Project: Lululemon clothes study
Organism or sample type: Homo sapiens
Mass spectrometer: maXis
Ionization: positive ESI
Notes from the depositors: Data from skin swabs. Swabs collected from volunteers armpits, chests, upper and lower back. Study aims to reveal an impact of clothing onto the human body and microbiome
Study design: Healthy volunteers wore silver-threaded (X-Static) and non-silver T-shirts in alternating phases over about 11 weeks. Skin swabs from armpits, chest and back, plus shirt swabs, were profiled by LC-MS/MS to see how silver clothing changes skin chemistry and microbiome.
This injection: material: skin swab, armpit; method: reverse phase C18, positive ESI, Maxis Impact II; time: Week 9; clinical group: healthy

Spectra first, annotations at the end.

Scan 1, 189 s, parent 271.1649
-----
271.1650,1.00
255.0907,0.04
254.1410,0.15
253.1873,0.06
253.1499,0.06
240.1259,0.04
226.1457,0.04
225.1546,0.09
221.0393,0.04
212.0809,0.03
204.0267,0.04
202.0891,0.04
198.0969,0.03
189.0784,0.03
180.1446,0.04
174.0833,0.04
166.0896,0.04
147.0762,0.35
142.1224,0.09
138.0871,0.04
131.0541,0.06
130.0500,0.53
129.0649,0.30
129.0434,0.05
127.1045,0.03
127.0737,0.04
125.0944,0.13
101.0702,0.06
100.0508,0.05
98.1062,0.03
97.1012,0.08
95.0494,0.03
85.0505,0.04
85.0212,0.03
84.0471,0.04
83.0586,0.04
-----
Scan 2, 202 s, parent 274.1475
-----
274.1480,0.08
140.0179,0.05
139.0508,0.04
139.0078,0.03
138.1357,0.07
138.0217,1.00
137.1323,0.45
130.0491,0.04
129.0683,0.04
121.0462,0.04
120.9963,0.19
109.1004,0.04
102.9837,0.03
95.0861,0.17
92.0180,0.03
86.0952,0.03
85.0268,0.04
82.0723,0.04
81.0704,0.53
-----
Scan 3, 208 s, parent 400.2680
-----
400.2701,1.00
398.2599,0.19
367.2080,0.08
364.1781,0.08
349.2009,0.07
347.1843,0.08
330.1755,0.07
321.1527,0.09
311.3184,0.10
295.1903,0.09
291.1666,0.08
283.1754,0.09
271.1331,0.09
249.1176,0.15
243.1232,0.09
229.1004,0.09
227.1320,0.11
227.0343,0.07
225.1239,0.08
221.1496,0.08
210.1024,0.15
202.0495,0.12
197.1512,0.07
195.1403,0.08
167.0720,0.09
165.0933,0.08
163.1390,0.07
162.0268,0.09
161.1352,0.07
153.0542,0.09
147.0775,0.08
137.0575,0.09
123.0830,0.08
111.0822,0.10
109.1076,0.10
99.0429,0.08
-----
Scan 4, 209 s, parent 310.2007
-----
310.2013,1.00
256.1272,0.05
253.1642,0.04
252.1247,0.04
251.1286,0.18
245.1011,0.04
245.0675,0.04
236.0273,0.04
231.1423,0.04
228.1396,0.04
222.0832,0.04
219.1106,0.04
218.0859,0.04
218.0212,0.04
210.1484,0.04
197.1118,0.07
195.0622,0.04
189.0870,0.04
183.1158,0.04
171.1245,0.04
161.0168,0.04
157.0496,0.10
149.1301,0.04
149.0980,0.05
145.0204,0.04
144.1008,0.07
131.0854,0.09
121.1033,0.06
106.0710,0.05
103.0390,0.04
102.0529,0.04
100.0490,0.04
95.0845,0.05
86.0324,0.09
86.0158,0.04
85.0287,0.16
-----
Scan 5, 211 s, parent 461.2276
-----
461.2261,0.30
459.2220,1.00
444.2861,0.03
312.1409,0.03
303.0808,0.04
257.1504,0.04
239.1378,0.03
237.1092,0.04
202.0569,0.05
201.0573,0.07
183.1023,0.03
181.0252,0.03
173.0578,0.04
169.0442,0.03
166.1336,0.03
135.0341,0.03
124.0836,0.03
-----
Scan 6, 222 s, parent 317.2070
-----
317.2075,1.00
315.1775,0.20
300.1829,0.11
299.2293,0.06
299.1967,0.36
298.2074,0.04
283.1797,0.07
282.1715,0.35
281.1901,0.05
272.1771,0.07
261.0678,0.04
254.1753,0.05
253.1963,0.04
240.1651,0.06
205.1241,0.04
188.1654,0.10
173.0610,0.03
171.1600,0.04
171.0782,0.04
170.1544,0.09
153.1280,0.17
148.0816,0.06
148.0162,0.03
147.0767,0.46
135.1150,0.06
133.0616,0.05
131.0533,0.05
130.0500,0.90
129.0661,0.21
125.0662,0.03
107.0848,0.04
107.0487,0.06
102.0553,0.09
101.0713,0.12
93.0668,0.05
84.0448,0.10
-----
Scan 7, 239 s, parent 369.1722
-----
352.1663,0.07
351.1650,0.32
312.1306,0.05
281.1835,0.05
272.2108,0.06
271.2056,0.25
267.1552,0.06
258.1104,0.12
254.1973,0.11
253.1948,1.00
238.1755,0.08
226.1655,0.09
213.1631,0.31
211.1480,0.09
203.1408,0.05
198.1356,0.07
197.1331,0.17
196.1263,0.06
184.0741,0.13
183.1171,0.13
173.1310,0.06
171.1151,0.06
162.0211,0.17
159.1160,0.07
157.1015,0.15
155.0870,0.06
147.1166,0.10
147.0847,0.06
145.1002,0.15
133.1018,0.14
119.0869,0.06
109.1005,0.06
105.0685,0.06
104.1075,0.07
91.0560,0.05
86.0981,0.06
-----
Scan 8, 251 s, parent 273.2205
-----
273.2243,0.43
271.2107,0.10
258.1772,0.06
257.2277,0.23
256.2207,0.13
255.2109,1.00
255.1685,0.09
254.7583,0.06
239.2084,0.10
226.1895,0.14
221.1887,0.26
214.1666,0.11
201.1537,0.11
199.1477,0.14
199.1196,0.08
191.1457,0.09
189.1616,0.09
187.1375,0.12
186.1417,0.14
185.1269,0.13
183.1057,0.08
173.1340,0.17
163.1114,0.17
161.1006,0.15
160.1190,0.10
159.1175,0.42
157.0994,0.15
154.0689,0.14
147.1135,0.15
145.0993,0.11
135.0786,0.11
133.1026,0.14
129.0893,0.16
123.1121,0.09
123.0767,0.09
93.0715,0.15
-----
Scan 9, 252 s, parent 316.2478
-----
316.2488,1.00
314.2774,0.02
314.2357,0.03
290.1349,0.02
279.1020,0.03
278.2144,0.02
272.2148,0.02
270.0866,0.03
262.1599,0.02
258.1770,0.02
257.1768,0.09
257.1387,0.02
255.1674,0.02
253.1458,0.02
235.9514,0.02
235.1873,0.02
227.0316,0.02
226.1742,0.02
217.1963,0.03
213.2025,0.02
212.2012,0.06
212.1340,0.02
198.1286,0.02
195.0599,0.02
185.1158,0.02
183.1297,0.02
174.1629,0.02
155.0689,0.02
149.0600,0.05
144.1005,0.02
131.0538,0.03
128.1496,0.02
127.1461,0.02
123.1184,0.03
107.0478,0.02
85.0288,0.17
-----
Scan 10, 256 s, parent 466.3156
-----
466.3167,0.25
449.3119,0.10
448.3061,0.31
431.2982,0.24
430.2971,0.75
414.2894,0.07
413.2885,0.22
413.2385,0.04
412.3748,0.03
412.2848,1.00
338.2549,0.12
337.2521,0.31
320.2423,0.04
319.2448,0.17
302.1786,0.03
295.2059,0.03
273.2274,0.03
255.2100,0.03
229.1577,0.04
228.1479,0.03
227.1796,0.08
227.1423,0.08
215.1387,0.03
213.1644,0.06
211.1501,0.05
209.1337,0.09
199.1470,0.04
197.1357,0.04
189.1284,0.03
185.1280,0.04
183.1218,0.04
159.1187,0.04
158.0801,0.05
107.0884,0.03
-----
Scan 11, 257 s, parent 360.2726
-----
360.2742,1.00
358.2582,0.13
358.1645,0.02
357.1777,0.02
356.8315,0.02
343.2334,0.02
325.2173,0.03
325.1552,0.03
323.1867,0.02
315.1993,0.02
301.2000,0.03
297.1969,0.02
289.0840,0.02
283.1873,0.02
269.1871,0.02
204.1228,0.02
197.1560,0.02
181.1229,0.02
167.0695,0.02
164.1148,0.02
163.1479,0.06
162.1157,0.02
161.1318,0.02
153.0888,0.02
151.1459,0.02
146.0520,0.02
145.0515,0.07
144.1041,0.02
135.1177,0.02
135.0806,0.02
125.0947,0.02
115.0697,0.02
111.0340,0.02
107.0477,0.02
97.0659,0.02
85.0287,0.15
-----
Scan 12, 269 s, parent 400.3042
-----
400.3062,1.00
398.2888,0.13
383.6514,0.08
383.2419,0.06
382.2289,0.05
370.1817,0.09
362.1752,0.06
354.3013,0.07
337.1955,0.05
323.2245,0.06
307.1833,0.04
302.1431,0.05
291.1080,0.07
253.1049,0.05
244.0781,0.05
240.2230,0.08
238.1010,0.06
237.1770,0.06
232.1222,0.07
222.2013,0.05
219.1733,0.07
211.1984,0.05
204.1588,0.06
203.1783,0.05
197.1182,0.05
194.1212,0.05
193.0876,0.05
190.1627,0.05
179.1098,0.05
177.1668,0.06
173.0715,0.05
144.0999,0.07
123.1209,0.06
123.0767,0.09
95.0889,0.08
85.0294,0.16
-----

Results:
1 (271.1649): The ion is C13H23N2O4+. Likely class: Carboxylic acids and derivatives.
Annotated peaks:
  271.1650: C13H23N2O4+ (precursor)
  254.1410: C13H20NO4+ (loss of NH3)
  240.1259: C12H18NO4+ (loss of CH5N)
  226.1457: C12H20NO3+ (loss of CH3NO)
  147.0762: C5H11N2O3+
  142.1224: C8H16NO+
  130.0500: C5H8NO3+
  129.0649: C5H9N2O2+
  129.0434: C8H5N2+
  127.0737: C7H11O2+
  125.0944: C8H13O+
  101.0702: C4H9N2O+
  97.1012: C7H13+
  95.0494: C6H7O+
  83.0586: C4H7N2+
2 (274.1475): C13H24NO3S+; most likely C13H23NO3S as [M+H]+. No structure assigned. Likely class: Prenol lipids.
Annotated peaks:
  274.1480: C13H24NO3S+ (precursor)
  140.0179: C6H6NOS+
  138.0217: C3H8NO3S+
  137.1323: C10H17+
  120.9963: C3H5O3S+
  109.1004: C8H13+
  95.0861: C7H11+
  85.0268: C4H5O2+
  81.0704: C6H9+
Chance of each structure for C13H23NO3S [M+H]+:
  14% CC1(C)C2CCC1(C)C(NC(=O)CS(C)(=O)=O)C2 (in silico)
  86% other
3 (400.2680): No confident match or formula.
4 (310.2007): Lipid: CAR 10:3 (C17H27NO4, [M+H]+).
Annotated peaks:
  310.2013: C17H28NO4+ (precursor)
  252.1247: C13H18NO4+ (loss of C4H10)
  251.1286: C14H19O4+ (loss of C3H9N)
  228.1396: C15H18NO+ (loss of C2H10O3)
  210.1484: C12H20NO2+
  183.1158: C14H15+
  157.0496: C7H9O4+
  149.0980: C10H13O+
  144.1008: C7H14NO2+
  131.0854: C10H11+
  103.0390: C4H7O3+
  95.0845: C7H11+
  85.0287: C4H5O2+
5 (461.2276): Unknown.
6 (317.2070): C15H29N2O5+; most likely C15H28N2O5 as [M+H]+. No structure assigned. Likely class: Carboxylic acids and derivatives.
Annotated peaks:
  317.2075: C15H29N2O5+ (precursor)
  300.1829: C15H26NO5+ (loss of NH3)
  299.1967: C15H27N2O4+ (loss of H2O)
  282.1715: C15H24NO4+ (loss of H2O + NH3)
  254.1753: C14H24NO3+ (loss of CH5NO2)
  205.1241: C13H17O2+
  188.1654: C10H22NO2+
  171.0782: C7H11N2O3+
  170.1544: C10H20NO+
  153.1280: C10H17O+
  147.0767: C5H11N2O3+
  135.1150: C10H15+
  133.0616: C4H9N2O3+
  130.0500: C5H8NO3+
  129.0661: C5H9N2O2+
  107.0487: C7H7O+
  102.0553: C4H8NO2+
  101.0713: C4H9N2O+
  93.0668: C2H9N2O2+
  84.0448: C4H6NO+
Chance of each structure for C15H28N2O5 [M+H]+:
  9% 3-hydroxydecanoyl glutamine, CCCCCCCC(O)CC(=O)NC(CCC(N)=O)C(=O)O (in silico)
  4% NC(=O)CCC(NC(=O)CCCCCCCCCO)C(=O)O (in silico)
  87% other
7 (369.1722): Formula C19H28O5S, ion [M+H]+. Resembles dehydroepiandrosterone sulfate (CC12CCC3C(CC=C4CC(OS(=O)(=O)O)CCC43C)C1CCC2=O) but not peak for peak; possibly an isomer. (Steroids and steroid derivatives).
Annotated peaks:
  351.1650: C19H27O4S+ (loss of H2O)
  271.2056: C19H27O+ (loss of H2O4S)
  213.1631: C16H21+
  211.1480: C16H19+
  197.1331: C15H17+
  183.1171: C14H15+
  173.1310: C13H17+
  171.1151: C13H15+
  159.1160: C12H15+
  157.1015: C12H13+
  155.0870: C12H11+
  147.1166: C11H15+
  145.1002: C11H13+
  133.1018: C10H13+
  119.0869: C9H11+
  109.1005: C8H13+
  105.0685: C8H9+
8 (273.2205): The ion is C19H29O+.
Annotated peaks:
  273.2243: C19H29O+ (precursor)
  255.2109: C19H27+ (loss of H2O)
  221.1887: C15H25O+ (loss of C4H4)
  199.1477: C15H19+ (loss of C4H10O)
  189.1616: C14H21+ (loss of C5H8O)
  173.1340: C13H17+
  163.1114: C11H15O+
  159.1175: C12H15+
  157.0994: C12H13+
  145.0993: C11H13+
  135.0786: C9H11O+
  133.1026: C10H13+
  93.0715: C7H9+
9 (316.2478): Lipid: CAR 10:0 (C17H33NO4, [M+H]+).
Annotated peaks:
  316.2488: C17H34NO4+ (precursor)
  257.1768: C14H25O4+ (loss of C3H9N)
  217.1963: C16H25+ (loss of CH9NO4)
  212.2012: C13H26NO+
  185.1158: C10H17O3+
  155.0689: C8H11O3+
  149.0600: C9H9O2+
  144.1005: C7H14NO2+
  123.1184: C9H15+
  107.0478: C7H7O+
  85.0288: C4H5O2+
10 (466.3156): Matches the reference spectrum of glycocholic acid. Formula C26H43NO6, ion [M+H]+, structure O=C(CCC(C)C1CCC2C3C(O)CC4CC(O)CCC4(C)C3CC(O)C12C)NCC(=O)O. Class: Steroids and steroid derivatives.
Annotated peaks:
  466.3167: C26H44NO6+ (precursor)
  448.3061: C26H42NO5+ (loss of H2O)
  430.2971: C26H40NO4+ (loss of 2 H2O)
  412.2848: C26H38NO3+ (loss of 3 H2O)
  337.2521: C24H33O+
  320.2423: C16H34NO5+
  229.1577: C16H21O+
  227.1796: C17H23+
  227.1423: C16H19O+
  213.1644: C16H21+
  211.1501: C16H19+
  209.1337: C16H17+
  199.1470: C15H19+
  189.1284: C13H17O+
  159.1187: C12H15+
  158.0801: C7H12NO3+
11 (360.2726): Fragments are those of a acylcarnitine. Mass fits CAR 12:0;O, C19H37NO5, as [M+H]+.
Annotated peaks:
  360.2742: C19H38NO5+ (precursor)
  301.2000: C16H29O5+ (loss of C3H9N)
  283.1873: C16H27O4+ (loss of C3H11NO)
  204.1228: C9H18NO4+
  197.1560: C12H21O2+
  181.1229: C11H17O2+
  167.0695: C9H11O3+
  163.1479: C12H19+
  161.1318: C12H17+
  135.1177: C10H15+
  135.0806: C9H11O+
  125.0947: C8H13O+
  107.0477: C7H7O+
  97.0659: C6H9O+
  85.0287: C4H5O2+
12 (400.3042): acylcarnitine; CAR 15:1;O; C22H41NO5; [M+H]+.
Annotated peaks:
  400.3062: C22H42NO5+ (precursor)
  354.3013: C21H40NO3+ (loss of CH2O2)
  323.2245: C19H31O4+ (loss of C3H11NO)
  219.1733: C15H23O+
  204.1588: C10H22NO3+
  203.1783: C15H23+
  197.1182: C11H17O3+
  193.0876: C11H13O3+
  85.0294: C4H5O2+
